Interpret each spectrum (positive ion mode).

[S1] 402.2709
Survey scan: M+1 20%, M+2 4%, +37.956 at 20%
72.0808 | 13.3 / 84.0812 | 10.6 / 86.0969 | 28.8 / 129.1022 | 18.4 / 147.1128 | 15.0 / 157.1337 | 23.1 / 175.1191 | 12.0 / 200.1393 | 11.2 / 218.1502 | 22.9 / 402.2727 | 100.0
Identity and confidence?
C18H36N5O5+; most likely C18H35N5O5 as [M+H]+. No structure assigned. Likely class: Polypeptides. Estimated probability 0.98. Eluted at 522 s. Collision energy 30.
Fragment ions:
- 402.2727: C18H36N5O5+ (precursor)
- 218.1502: C9H20N3O3+
- 200.1393: C9H18N3O2+
- 175.1191: C6H15N4O2+
- 157.1337: C8H17N2O+
- 147.1128: C6H15N2O2+
- 129.1022: C6H13N2O+
- 86.0969: C5H12N+
- 84.0812: C5H10N+
- 72.0808: C4H10N+

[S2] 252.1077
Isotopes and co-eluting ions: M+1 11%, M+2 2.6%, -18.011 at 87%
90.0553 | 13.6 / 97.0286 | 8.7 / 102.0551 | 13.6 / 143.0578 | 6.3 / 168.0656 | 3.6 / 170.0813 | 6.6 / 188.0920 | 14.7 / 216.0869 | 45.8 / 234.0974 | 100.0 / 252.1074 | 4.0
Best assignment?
Level 3: related to the [M+H]+ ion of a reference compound, CC(C)CC(NC(C=O)C(O)C(O)C(O)CO)C(=O)O, with -C3H6 (-42.0470 Da). That gives C9H17NO7 ([M+H]+). The formula is firmer than the structure. Eluted at 507 s. Collision energy 30.
Fragment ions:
- 252.1074: C9H18NO7+ (precursor)
- 234.0974: C9H16NO6+
- 216.0869: C9H14NO5+
- 188.0920: C8H14NO4+
- 170.0813: C8H12NO3+
- 168.0656: C8H10NO3+
- 97.0286: C5H5O2+
- 90.0553: C3H8NO2+

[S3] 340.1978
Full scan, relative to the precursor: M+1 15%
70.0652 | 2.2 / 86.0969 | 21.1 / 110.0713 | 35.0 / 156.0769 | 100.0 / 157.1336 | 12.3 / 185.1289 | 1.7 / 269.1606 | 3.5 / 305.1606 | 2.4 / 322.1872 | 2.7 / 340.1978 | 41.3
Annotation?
C15H26N5O4+; most likely C15H25N5O4 as [M+H]+. No structure assigned. Likely class: Polypeptides. Estimated probability 0.98. Eluted at 500 s. Collision energy 30.
Structure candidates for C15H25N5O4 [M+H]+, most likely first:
- CCC(C)C(NC(=O)C(C)N)C(=O)NC(Cc1cnc[nH]1)C(=O)O, p=0.46
- CC(C)CC(NC(=O)C(C)N)C(=O)NC(Cc1cnc[nH]1)C(=O)O, p=0.05
- other, p=0.49
Fragment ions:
- 340.1978: C15H26N5O4+ (precursor)
- 157.1336: C8H17N2O+
- 156.0769: C6H10N3O2+
- 110.0713: C5H8N3+
- 86.0969: C5H12N+

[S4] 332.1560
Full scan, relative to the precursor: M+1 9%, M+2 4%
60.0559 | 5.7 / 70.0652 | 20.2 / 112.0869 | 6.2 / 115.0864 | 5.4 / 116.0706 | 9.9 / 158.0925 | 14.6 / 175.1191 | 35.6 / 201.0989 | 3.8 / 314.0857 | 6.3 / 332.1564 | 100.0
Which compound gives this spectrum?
C12H22N5O6+; most likely C12H21N5O6 as [M+H]+. No structure assigned. Estimated probability 0.98. Eluted at 518 s. Collision energy 30.
Fragment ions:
- 332.1564: C12H22N5O6+ (precursor)
- 201.0989: C7H13N4O3+
- 175.1191: C6H15N4O2+
- 158.0925: C6H12N3O2+
- 116.0706: C5H10NO2+
- 115.0864: C5H11N2O+
- 112.0869: C5H10N3+
- 70.0652: C4H8N+

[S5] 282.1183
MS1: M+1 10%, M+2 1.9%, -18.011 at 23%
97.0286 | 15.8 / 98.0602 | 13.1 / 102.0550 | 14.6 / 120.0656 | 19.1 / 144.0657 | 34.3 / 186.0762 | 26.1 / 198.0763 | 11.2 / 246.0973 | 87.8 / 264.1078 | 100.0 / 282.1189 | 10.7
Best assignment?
C10H20NO8+; most likely C10H19NO8 as [M+H]+. No structure assigned. Estimated probability 1.00. Eluted at 506 s. Collision energy 30.
Structure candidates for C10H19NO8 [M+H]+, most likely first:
- CC(O)C(NCC1(O)OCC(O)C(O)C1O)C(=O)O, p=0.09
- CC(O)C(NCC(=O)C(O)C(O)C(O)CO)C(=O)O, p=0.06
- CC(O)C(NC(C=O)C(O)C(O)C(O)CO)C(=O)O (in silico), p=0.06
- N-(1-Deoxy-1-fructosyl)threonine, CC(O)C(NCC1(O)OC(CO)C(O)C1O)C(=O)O, p=0.04
- other, p=0.75
Fragment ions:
- 282.1189: C10H20NO8+ (precursor)
- 264.1078: C10H18NO7+
- 246.0973: C10H16NO6+
- 198.0763: C9H12NO4+
- 186.0762: C8H12NO4+
- 144.0657: C6H10NO3+
- 120.0656: C4H10NO3+
- 102.0550: C4H8NO2+
- 98.0602: C5H8NO+
- 97.0286: C5H5O2+

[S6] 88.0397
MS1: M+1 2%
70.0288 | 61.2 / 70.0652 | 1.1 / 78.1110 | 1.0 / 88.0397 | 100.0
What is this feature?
Ion formula C3H6NO2+; adduct and structure open. Estimated probability 0.92. Eluted at 506 s. Collision energy 30.
Structure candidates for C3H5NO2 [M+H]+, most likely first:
- Dehydroalanine, C=C(N)C(=O)O, p=0.29
- other, p=0.71
Fragment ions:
- 88.0397: C3H6NO2+ (precursor)
- 70.0288: C3H4NO+

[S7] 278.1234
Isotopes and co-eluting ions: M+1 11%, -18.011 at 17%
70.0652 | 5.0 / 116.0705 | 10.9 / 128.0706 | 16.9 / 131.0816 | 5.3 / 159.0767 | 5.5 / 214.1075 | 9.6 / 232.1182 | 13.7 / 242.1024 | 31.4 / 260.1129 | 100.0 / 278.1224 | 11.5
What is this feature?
C11H20NO7+; most likely C11H19NO7 as [M+H]+. No structure assigned. Likely class: Carboxylic acids and derivatives. Estimated probability 0.98. Eluted at 508 s. Collision energy 30.
Structure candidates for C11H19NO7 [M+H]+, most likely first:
- N-(1-Deoxy-1-fructosyl)proline, O=C(O)C1CCCN1CC1(O)OC(CO)C(O)C1O, p=0.14
- O=C(O)C1CCCN1CC1(O)OCC(O)C(O)C1O, p=0.14
- O=C(OCC1OC(O)C(O)C(O)C1O)C1CCCN1, p=0.04
- O=CC(O)C(O)C(O)C(O)CN1CCCC1C(=O)O (in silico), p=0.04
- other, p=0.64
Fragment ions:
- 278.1224: C11H20NO7+ (precursor)
- 260.1129: C11H18NO6+
- 242.1024: C11H16NO5+
- 232.1182: C10H18NO5+
- 214.1075: C10H16NO4+
- 128.0706: C6H10NO2+
- 116.0705: C5H10NO2+
- 70.0652: C4H8N+

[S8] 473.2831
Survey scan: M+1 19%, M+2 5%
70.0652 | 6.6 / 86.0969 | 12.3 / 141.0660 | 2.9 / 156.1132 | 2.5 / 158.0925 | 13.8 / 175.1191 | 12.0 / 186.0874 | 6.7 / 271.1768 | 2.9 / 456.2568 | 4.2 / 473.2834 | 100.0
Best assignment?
C19H37N8O6+; most likely C19H36N8O6 as [M+H]+. No structure assigned. Likely class: Polypeptides. Estimated probability 0.99. Eluted at 517 s. Collision energy 30.
Fragment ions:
- 473.2834: C19H37N8O6+ (precursor)
- 456.2568: C19H34N7O6+
- 271.1768: C12H23N4O3+
- 186.0874: C7H12N3O3+
- 175.1191: C6H15N4O2+
- 158.0925: C6H12N3O2+
- 156.1132: C7H14N3O+
- 141.0660: C6H9N2O2+
- 86.0969: C5H12N+
- 70.0652: C4H8N+

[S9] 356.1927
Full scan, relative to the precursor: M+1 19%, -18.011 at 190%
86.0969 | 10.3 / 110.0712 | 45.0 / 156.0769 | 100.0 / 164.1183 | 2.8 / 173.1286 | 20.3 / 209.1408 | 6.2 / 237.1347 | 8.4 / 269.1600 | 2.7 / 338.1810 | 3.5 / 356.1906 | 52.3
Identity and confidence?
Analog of Ser-His (NC(CO)C(=O)NC(Cc1cnc[nH]1)C(=O)O); mass difference +113.0841, +C6H11NO. Ion C15H26N5O5+, neutral C15H25N5O5. The formula is firmer than the structure. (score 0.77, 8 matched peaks). Eluted at 524 s. Collision energy 30.
Fragment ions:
- 356.1906: C15H26N5O5+ (precursor)
- 173.1286: C8H17N2O2+
- 156.0769: C6H10N3O2+
- 110.0712: C5H8N3+

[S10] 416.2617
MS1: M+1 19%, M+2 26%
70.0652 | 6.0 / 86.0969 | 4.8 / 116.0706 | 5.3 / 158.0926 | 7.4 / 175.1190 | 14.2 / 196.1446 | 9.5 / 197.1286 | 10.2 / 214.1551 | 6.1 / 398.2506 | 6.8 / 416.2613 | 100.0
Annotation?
Ion formula C17H34N7O5+; adduct and structure open. Estimated probability 0.99. Eluted at 520 s. Collision energy 30.
Fragment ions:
- 416.2613: C17H34N7O5+ (precursor)
- 398.2506: C17H32N7O4+
- 214.1551: C10H20N3O2+
- 197.1286: C10H17N2O2+
- 196.1446: C10H18N3O+
- 175.1190: C6H15N4O2+
- 158.0926: C6H12N3O2+
- 116.0706: C5H10NO2+
- 86.0969: C5H12N+
- 70.0652: C4H8N+

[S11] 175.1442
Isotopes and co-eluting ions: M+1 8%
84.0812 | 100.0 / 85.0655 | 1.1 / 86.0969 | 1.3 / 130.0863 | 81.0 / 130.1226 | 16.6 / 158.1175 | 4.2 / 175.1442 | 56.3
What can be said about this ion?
C8H19N2O2+; most likely C8H18N2O2 as [M+H]+. No structure assigned. Likely class: Carboxylic acids and derivatives. Estimated probability 0.81. Eluted at 526 s. Collision energy 30.
Structure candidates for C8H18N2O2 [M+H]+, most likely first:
- N6,N6-Dimethyllysine, CN(C)CCCCC(N)C(=O)O, p=0.38
- 2-amino-6-(ethylamino)hexanoic acid, CCNCCCCC(N)C(=O)O, p=0.05
- other, p=0.57
Fragment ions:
- 175.1442: C8H19N2O2+ (precursor)
- 158.1175: C8H16NO2+
- 130.1226: C7H16NO+
- 130.0863: C6H12NO2+
- 84.0812: C5H10N+

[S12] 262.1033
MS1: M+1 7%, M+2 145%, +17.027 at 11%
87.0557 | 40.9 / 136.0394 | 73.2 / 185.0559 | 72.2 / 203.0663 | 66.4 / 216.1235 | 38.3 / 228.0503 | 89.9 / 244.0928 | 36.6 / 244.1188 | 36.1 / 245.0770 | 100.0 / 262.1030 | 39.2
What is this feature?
C9H16N3O6+; most likely C9H15N3O6 as [M+H]+. No structure assigned. Likely class: Carboxylic acids and derivatives. Estimated probability 0.96. Eluted at 521 s. Collision energy 30.
Structure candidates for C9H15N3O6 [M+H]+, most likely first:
- Gln-Asp, NC(=O)CCC(N)C(=O)NC(CC(=O)O)C(=O)O, p=0.22
- Asn-Glu, NC(=O)CC(N)C(=O)NC(CCC(=O)O)C(=O)O, p=0.16
- aspartylglutamine, NC(=O)CCC(NC(=O)C(N)CC(=O)O)C(=O)O, p=0.08
- glu-asn, NC(=O)CC(NC(=O)C(N)CCC(=O)O)C(=O)O, p=0.03
- other, p=0.51
Fragment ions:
- 262.1030: C9H16N3O6+ (precursor)
- 245.0770: C9H13N2O6+
- 244.0928: C9H14N3O5+
- 203.0663: C7H11N2O5+
- 185.0559: C7H9N2O4+
- 136.0394: C7H6NO2+
- 87.0557: C3H7N2O+

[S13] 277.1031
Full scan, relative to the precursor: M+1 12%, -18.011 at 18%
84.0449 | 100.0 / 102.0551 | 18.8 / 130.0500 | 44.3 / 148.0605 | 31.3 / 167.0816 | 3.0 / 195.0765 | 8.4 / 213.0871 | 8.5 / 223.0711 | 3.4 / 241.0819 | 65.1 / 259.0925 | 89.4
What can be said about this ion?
C10H17N2O7+; most likely C10H16N2O7 as [M+H]+. No structure assigned. Likely class: Carboxylic acids and derivatives. Estimated probability 0.94. Eluted at 501 s. Collision energy 30.
Structure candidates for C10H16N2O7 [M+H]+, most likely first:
- Glu-glu, NC(CCC(=O)O)C(=O)NC(CCC(=O)O)C(=O)O, p=0.19
- .gamma.-Glutamyl-L-glutamic Acid, NC(CCC(=O)NC(CCC(=O)O)C(=O)O)C(=O)O, p=0.04
- other, p=0.77
Fragment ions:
- 259.0925: C10H15N2O6+
- 241.0819: C10H13N2O5+
- 213.0871: C9H13N2O4+
- 195.0765: C9H11N2O3+
- 148.0605: C5H10NO4+
- 130.0500: C5H8NO3+
- 102.0551: C4H8NO2+
- 84.0449: C4H6NO+

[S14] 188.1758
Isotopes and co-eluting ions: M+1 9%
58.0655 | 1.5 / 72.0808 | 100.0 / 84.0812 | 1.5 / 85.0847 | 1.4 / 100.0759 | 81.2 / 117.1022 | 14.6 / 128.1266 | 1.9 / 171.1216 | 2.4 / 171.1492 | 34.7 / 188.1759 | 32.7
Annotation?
[M+H]+ of N1-Acetylspermidine (C9H21N3O); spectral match. C(CCNCCCCN)NC(C)=O. Compound class: Organic acids and derivatives > Carboximidic acids and derivatives. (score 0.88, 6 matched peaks). Eluted at 504 s. Collision energy 30.
Fragment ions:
- 188.1759: C9H22N3O+ (precursor)
- 171.1492: C9H19N2O+
- 117.1022: C5H13N2O+
- 100.0759: C5H10NO+
- 84.0812: C5H10N+
- 72.0808: C4H10N+
- 58.0655: C3H8N+

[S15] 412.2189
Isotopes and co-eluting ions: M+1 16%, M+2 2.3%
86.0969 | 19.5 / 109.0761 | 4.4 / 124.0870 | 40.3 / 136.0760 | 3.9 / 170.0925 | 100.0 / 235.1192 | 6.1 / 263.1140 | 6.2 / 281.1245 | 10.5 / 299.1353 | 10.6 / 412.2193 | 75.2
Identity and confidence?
C18H30N5O6+; most likely C18H29N5O6 as [M+H]+. No structure assigned. Likely class: Polypeptides. Estimated probability 0.93. Eluted at 521 s. Collision energy 30.
Structure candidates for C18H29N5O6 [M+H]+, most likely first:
- CCC(C)C(N)C(=O)NC(CCC(=O)O)C(=O)NC(Cc1cn(C)cn1)C(=O)O (in silico), p=0.08
- CC(C)CC(N)C(=O)NC(CCC(=O)O)C(=O)NC(Cc1cn(C)cn1)C(=O)O (in silico), p=0.06
- other, p=0.86
Fragment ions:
- 412.2193: C18H30N5O6+ (precursor)
- 299.1353: C12H19N4O5+
- 281.1245: C12H17N4O4+
- 263.1140: C12H15N4O3+
- 235.1192: C11H15N4O2+
- 170.0925: C7H12N3O2+
- 124.0870: C6H10N3+
- 109.0761: C6H9N2+
- 86.0969: C5H12N+

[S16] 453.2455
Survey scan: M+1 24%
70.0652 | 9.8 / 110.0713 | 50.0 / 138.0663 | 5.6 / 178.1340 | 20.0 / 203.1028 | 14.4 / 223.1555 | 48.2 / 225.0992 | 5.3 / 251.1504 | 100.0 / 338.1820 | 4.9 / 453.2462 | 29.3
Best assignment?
C20H33N6O6+; most likely C20H32N6O6 as [M+H]+. No structure assigned. Likely class: Polypeptides. Estimated probability 0.98. Eluted at 502 s. Collision energy 30.
Fragment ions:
- 453.2462: C20H33N6O6+ (precursor)
- 338.1820: C15H24N5O4+
- 251.1504: C12H19N4O2+
- 225.0992: C9H13N4O3+
- 223.1555: C11H19N4O+
- 203.1028: C8H15N2O4+
- 178.1340: C10H16N3+
- 138.0663: C6H8N3O+
- 110.0713: C5H8N3+
- 70.0652: C4H8N+

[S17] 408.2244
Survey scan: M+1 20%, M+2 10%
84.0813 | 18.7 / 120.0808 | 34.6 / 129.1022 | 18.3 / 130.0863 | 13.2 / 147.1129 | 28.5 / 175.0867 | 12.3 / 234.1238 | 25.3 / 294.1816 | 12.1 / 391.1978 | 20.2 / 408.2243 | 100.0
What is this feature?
Ion formula C19H30N5O5+; adduct and structure open. Likely class: Polypeptides. Estimated probability 1.00. Eluted at 515 s. Collision energy 30.
Fragment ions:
- 408.2243: C19H30N5O5+ (precursor)
- 391.1978: C19H27N4O5+
- 294.1816: C15H24N3O3+
- 234.1238: C12H16N3O2+
- 175.0867: C10H11N2O+
- 147.1129: C6H15N2O2+
- 130.0863: C6H12NO2+
- 129.1022: C6H13N2O+
- 120.0808: C8H10N+
- 84.0813: C5H10N+

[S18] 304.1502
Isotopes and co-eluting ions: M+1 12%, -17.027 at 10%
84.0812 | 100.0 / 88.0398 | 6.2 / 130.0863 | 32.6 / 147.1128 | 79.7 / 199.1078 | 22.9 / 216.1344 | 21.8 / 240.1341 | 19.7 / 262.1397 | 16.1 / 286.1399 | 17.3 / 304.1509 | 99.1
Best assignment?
C12H22N3O6+; most likely C12H21N3O6 as [M+H]+. No structure assigned. Likely class: Carboxylic acids and derivatives. Estimated probability 0.98. Eluted at 526 s. Collision energy 30.
Fragment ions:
- 304.1509: C12H22N3O6+ (precursor)
- 286.1399: C12H20N3O5+
- 262.1397: C10H20N3O5+
- 240.1341: C11H18N3O3+
- 216.1344: C9H18N3O3+
- 199.1078: C9H15N2O3+
- 147.1128: C6H15N2O2+
- 130.0863: C6H12NO2+
- 88.0398: C3H6NO2+
- 84.0812: C5H10N+

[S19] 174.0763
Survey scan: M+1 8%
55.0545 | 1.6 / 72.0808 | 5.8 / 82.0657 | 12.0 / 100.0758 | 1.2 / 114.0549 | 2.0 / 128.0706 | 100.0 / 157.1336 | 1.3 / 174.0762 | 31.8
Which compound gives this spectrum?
C7H12NO4+; most likely C7H11NO4 as [M+H]+. No structure assigned. Estimated probability 0.97. Eluted at 515 s. Collision energy 30.
Fragment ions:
- 174.0762: C7H12NO4+ (precursor)
- 128.0706: C6H10NO2+
- 82.0657: C5H8N+
- 72.0808: C4H10N+

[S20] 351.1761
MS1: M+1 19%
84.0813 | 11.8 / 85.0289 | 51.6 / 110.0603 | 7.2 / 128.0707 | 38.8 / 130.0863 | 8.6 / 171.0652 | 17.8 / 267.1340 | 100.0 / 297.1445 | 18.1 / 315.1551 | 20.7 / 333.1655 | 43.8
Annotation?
C14H27N2O8+; most likely C14H26N2O8 as [M+H]+. No structure assigned. Estimated probability 0.98. Eluted at 512 s. Collision energy 30.
Fragment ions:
- 333.1655: C14H25N2O7+
- 315.1551: C14H23N2O6+
- 297.1445: C14H21N2O5+
- 267.1340: C13H19N2O4+
- 171.0652: C8H11O4+
- 130.0863: C6H12NO2+
- 128.0707: C6H10NO2+
- 110.0603: C6H8NO+
- 85.0289: C4H5O2+
- 84.0813: C5H10N+

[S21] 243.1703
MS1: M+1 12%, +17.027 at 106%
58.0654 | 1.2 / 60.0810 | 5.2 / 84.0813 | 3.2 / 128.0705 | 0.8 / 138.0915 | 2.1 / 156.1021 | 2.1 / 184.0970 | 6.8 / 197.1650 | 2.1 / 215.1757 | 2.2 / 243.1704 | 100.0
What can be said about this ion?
Ion formula probably C12H23N2O3+. Estimated probability 0.78. Eluted at 504 s. Collision energy 30.
Fragment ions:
- 243.1704: C12H23N2O3+ (precursor)
- 215.1757: C11H23N2O2+
- 197.1650: C11H21N2O+
- 184.0970: C9H14NO3+
- 156.1021: C8H14NO2+
- 138.0915: C8H12NO+
- 128.0705: C6H10NO2+
- 84.0813: C5H10N+
- 60.0810: C3H10N+
- 58.0654: C3H8N+

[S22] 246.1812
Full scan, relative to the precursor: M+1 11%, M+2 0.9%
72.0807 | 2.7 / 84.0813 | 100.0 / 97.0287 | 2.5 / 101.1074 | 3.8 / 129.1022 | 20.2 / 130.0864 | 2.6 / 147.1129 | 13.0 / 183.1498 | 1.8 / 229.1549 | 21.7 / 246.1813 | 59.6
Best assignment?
C11H24N3O3+; most likely C11H23N3O3 as [M+H]+. No structure assigned. Likely class: Carboxylic acids and derivatives. Estimated probability 0.99. Eluted at 524 s. Collision energy 30.
Structure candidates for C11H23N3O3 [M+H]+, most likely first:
- Lysylvaline, CC(C)C(NC(=O)C(N)CCCCN)C(=O)O, p=0.30
- Valyllysine, CC(C)C(N)C(=O)NC(CCCCN)C(=O)O, p=0.05
- other, p=0.65
Fragment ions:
- 246.1813: C11H24N3O3+ (precursor)
- 229.1549: C11H21N2O3+
- 147.1129: C6H15N2O2+
- 129.1022: C6H13N2O+
- 84.0813: C5H10N+

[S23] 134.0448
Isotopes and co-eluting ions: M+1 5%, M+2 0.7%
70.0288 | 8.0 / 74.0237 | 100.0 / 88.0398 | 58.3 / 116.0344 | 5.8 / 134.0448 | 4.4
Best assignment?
C4H7NO4, seen as [M+H]+; assigned to Aspartic acid, NC(CC(=O)O)C(=O)O. Estimated probability 0.97. Eluted at 506 s. Collision energy 30.
Structure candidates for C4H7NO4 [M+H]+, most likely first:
- Aspartic acid, NC(CC(=O)O)C(=O)O, p=0.97
- other, p=0.03
Fragment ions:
- 134.0448: C4H8NO4+ (precursor)
- 116.0344: C4H6NO3+
- 88.0398: C3H6NO2+
- 74.0237: C2H4NO2+
- 70.0288: C3H4NO+

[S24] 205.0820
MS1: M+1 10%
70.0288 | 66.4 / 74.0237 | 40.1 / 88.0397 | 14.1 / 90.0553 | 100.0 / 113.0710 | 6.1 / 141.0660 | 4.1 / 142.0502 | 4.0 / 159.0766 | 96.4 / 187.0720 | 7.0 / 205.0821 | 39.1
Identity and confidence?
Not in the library, but it fragments like Aspartyl-Aspartate (NC(CC(=O)O)C(=O)NC(CC(=O)O)C(=O)O) offset by -43.9898 = -CO2. Ion C7H13N2O5+, neutral C7H12N2O5. Treat the relationship as a lead only. Eluted at 514 s. Collision energy 30.
Fragment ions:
- 205.0821: C7H13N2O5+ (precursor)
- 187.0720: C7H11N2O4+
- 159.0766: C6H11N2O3+
- 141.0660: C6H9N2O2+
- 90.0553: C3H8NO2+
- 88.0397: C3H6NO2+
- 74.0237: C2H4NO2+
- 70.0288: C3H4NO+

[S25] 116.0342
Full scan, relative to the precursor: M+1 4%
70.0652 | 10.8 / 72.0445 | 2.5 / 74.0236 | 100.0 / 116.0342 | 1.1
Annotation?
Ion formula C4H6NO3+; adduct and structure open. Estimated probability 0.99. Eluted at 507 s. Collision energy 30.
Fragment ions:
- 116.0342: C4H6NO3+ (precursor)
- 74.0236: C2H4NO2+

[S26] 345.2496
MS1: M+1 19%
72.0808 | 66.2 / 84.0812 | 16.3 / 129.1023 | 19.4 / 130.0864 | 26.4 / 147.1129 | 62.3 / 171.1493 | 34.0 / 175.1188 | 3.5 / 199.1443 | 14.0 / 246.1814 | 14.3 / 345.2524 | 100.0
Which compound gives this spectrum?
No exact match. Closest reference: leucylvalyllysine, CC(C)CC(N)C(=O)NC(C(=O)NC(CCCCN)C(=O)O)C(C)C ([M+H]+ 359.2653), shifted by -14.0157 (-CH2). That gives C16H32N4O4 ([M+H]+). Treat the relationship as a lead only. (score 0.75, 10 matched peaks). Eluted at 508 s. Collision energy 30.
Fragment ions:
- 345.2524: C16H33N4O4+ (precursor)
- 246.1814: C11H24N3O3+
- 199.1443: C10H19N2O2+
- 171.1493: C9H19N2O+
- 147.1129: C6H15N2O2+
- 130.0864: C6H12NO2+
- 129.1023: C6H13N2O+
- 84.0812: C5H10N+
- 72.0808: C4H10N+

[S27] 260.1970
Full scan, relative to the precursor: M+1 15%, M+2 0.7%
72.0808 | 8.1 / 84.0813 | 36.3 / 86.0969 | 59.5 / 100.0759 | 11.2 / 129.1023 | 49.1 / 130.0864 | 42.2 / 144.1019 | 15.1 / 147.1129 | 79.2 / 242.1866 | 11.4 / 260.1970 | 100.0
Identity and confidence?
Ion formula C12H26N3O3+; adduct and structure open. Estimated probability 1.00. Eluted at 513 s. Collision energy 30.
Fragment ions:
- 260.1970: C12H26N3O3+ (precursor)
- 242.1866: C12H24N3O2+
- 147.1129: C6H15N2O2+
- 144.1019: C7H14NO2+
- 130.0864: C6H12NO2+
- 129.1023: C6H13N2O+
- 100.0759: C5H10NO+
- 86.0969: C5H12N+
- 84.0813: C5H10N+
- 72.0808: C4H10N+

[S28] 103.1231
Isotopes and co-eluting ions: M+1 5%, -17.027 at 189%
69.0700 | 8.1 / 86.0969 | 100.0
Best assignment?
Ion formula C5H15N2+; adduct and structure open. Likely class: Organonitrogen compounds. May be an in-source fragment. Estimated probability 1.00. Eluted at 517 s. Collision energy 30.
Fragment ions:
- 86.0969: C5H12N+

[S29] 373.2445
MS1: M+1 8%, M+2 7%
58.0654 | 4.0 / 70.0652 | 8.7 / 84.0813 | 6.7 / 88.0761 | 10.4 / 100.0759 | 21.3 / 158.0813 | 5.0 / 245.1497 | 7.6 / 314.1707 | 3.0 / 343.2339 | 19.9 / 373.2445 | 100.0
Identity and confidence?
Ion formula C17H33N4O5+; adduct and structure open. Estimated probability 0.93. Eluted at 519 s. Collision energy 30.
Fragment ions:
- 373.2445: C17H33N4O5+ (precursor)
- 343.2339: C16H31N4O4+
- 314.1707: C14H24N3O5+
- 245.1497: C11H21N2O4+
- 158.0813: C7H12NO3+
- 100.0759: C5H10NO+
- 88.0761: C4H10NO+
- 84.0813: C5H10N+
- 70.0652: C4H8N+
- 58.0654: C3H8N+

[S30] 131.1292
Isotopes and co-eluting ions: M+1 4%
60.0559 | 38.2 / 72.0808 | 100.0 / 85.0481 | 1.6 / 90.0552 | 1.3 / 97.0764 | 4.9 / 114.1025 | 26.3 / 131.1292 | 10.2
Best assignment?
C5H14N4, seen as [M+H]+; assigned to Agmatine, N=C(N)NCCCCN. Estimated probability 0.95. Eluted at 501 s. Collision energy 30.
Structure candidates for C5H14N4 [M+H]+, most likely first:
- Agmatine, N=C(N)NCCCCN, p=0.95
- other, p=0.05
Fragment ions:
- 131.1292: C5H15N4+ (precursor)
- 114.1025: C5H12N3+
- 72.0808: C4H10N+

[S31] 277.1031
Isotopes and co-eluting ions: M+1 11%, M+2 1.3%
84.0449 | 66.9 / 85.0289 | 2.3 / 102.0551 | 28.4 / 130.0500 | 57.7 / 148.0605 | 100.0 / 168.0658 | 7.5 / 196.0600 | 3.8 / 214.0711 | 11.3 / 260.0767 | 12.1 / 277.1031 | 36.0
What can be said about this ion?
.gamma.-Glutamyl-L-glutamic Acid, C10H16N2O7, [M+H]+, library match (level 2). SMILES C(CC(=O)NC(CCC(=O)O)C(=O)O)C(N)C(=O)O. Eluted at 527 s. Collision energy 30.
Fragment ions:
- 277.1031: C10H17N2O7+ (precursor)
- 260.0767: C10H14NO7+
- 214.0711: C9H12NO5+
- 196.0600: C9H10NO4+
- 168.0658: C8H10NO3+
- 148.0605: C5H10NO4+
- 130.0500: C5H8NO3+
- 102.0551: C4H8NO2+
- 85.0289: C4H5O2+
- 84.0449: C4H6NO+

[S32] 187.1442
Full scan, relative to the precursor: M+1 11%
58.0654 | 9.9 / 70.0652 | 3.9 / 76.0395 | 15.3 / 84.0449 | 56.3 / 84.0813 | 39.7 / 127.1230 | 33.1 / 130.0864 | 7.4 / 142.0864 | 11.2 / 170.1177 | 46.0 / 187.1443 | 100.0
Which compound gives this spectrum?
C9H19N2O2+; most likely C9H18N2O2 as [M+H]+. No structure assigned. Estimated probability 0.91. Eluted at 502 s. Collision energy 30.
Structure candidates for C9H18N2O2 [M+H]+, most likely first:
- 2-[1-(3-aminopropyl)pyrrolidin-2-yl]acetic acid, NCCCN1CCCC1CC(=O)O, p=0.44
- other, p=0.56
Fragment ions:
- 187.1443: C9H19N2O2+ (precursor)
- 170.1177: C9H16NO2+
- 142.0864: C7H12NO2+
- 130.0864: C6H12NO2+
- 127.1230: C7H15N2+
- 84.0813: C5H10N+
- 84.0449: C4H6NO+
- 76.0395: C2H6NO2+
- 70.0652: C4H8N+
- 58.0654: C3H8N+

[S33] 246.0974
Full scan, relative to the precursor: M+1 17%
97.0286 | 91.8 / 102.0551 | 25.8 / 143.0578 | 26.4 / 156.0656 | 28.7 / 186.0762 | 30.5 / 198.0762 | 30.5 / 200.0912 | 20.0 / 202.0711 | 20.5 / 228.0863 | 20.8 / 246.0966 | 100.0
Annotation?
Ion formula C10H16NO6+; adduct and structure open. Likely class: Carboxylic acids and derivatives. Estimated probability 0.99. Eluted at 508 s. Collision energy 30.
Fragment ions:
- 246.0966: C10H16NO6+ (precursor)
- 228.0863: C10H14NO5+
- 202.0711: C8H12NO5+
- 200.0912: C9H14NO4+
- 198.0762: C9H12NO4+
- 186.0762: C8H12NO4+
- 156.0656: C7H10NO3+
- 102.0551: C4H8NO2+
- 97.0286: C5H5O2+

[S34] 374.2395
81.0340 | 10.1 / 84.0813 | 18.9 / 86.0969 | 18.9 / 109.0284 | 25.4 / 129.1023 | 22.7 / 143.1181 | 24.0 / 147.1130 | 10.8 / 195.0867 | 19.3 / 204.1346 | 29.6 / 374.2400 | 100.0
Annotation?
C16H32N5O5+; most likely C16H31N5O5 as [M+H]+. No structure assigned. Likely class: Polypeptides. Estimated probability 0.95. Eluted at 507 s. Collision energy 30.
Structure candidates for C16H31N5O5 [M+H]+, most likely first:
- CC(C)CC(NC(=O)CN)C(=O)NCC(=O)NC(CCCCN)C(=O)O (in silico), p=0.19
- other, p=0.81
Fragment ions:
- 374.2400: C16H32N5O5+ (precursor)
- 204.1346: C8H18N3O3+
- 147.1130: C6H15N2O2+
- 143.1181: C7H15N2O+
- 129.1023: C6H13N2O+
- 109.0284: C6H5O2+
- 86.0969: C5H12N+
- 84.0813: C5H10N+
- 81.0340: C5H5O+

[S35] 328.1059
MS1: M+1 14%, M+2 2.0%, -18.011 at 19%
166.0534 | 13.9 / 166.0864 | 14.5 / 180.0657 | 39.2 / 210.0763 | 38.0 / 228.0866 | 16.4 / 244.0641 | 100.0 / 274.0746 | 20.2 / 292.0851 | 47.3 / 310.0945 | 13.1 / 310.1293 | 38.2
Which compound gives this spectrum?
C11H22NO8S+; most likely C11H21NO8S as [M+H]+. No structure assigned. Likely class: Carboxylic acids and derivatives. Estimated probability 0.92. Eluted at 527 s. Collision energy 30.
Fragment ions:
- 292.0851: C11H18NO6S+
- 274.0746: C11H16NO5S+
- 244.0641: C10H14NO4S+
- 228.0866: C10H14NO5+
- 210.0763: C10H12NO4+
- 180.0657: C9H10NO3+
- 166.0864: C9H12NO2+
- 166.0534: C5H12NO3S+

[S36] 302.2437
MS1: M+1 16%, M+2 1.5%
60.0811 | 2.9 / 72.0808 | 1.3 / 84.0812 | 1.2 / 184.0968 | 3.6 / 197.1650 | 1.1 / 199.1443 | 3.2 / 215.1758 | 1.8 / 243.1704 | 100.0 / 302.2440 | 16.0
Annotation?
Ion formula probably C15H32N3O3+. Estimated probability 0.64. Eluted at 504 s. Collision energy 30.
Fragment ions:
- 302.2440: C15H32N3O3+ (precursor)
- 243.1704: C12H23N2O3+

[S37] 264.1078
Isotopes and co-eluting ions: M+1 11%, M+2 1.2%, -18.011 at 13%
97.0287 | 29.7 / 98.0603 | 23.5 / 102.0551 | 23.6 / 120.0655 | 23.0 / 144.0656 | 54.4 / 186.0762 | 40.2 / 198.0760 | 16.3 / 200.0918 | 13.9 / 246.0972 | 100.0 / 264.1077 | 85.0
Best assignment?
Ion formula C10H18NO7+; adduct and structure open. Estimated probability 0.98. Eluted at 506 s. Collision energy 30.
Fragment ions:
- 264.1077: C10H18NO7+ (precursor)
- 246.0972: C10H16NO6+
- 200.0918: C9H14NO4+
- 198.0760: C9H12NO4+
- 186.0762: C8H12NO4+
- 144.0656: C6H10NO3+
- 120.0655: C4H10NO3+
- 102.0551: C4H8NO2+
- 98.0603: C5H8NO+
- 97.0287: C5H5O2+

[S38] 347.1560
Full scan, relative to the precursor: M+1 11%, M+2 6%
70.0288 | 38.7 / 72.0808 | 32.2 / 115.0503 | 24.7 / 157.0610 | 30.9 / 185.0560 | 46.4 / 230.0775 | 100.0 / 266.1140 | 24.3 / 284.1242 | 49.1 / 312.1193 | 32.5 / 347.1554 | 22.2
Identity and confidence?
C13H23N4O7+; most likely C13H22N4O7 as [M+H]+. No structure assigned. Estimated probability 0.99. Eluted at 501 s. Collision energy 30.
Fragment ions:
- 347.1554: C13H23N4O7+ (precursor)
- 312.1193: C13H18N3O6+
- 284.1242: C12H18N3O5+
- 266.1140: C12H16N3O4+
- 230.0775: C8H12N3O5+
- 185.0560: C7H9N2O4+
- 157.0610: C6H9N2O3+
- 115.0503: C4H7N2O2+
- 72.0808: C4H10N+
- 70.0288: C3H4NO+

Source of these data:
Mass spectrometer: Thermo Q Exactive HF hybrid Orbitrap
Sample metadata: run type: pooled QC; chromatography: HILIC; XBridge BEH Amide (100 x 2.1mm,2.5um); material: Feces
Data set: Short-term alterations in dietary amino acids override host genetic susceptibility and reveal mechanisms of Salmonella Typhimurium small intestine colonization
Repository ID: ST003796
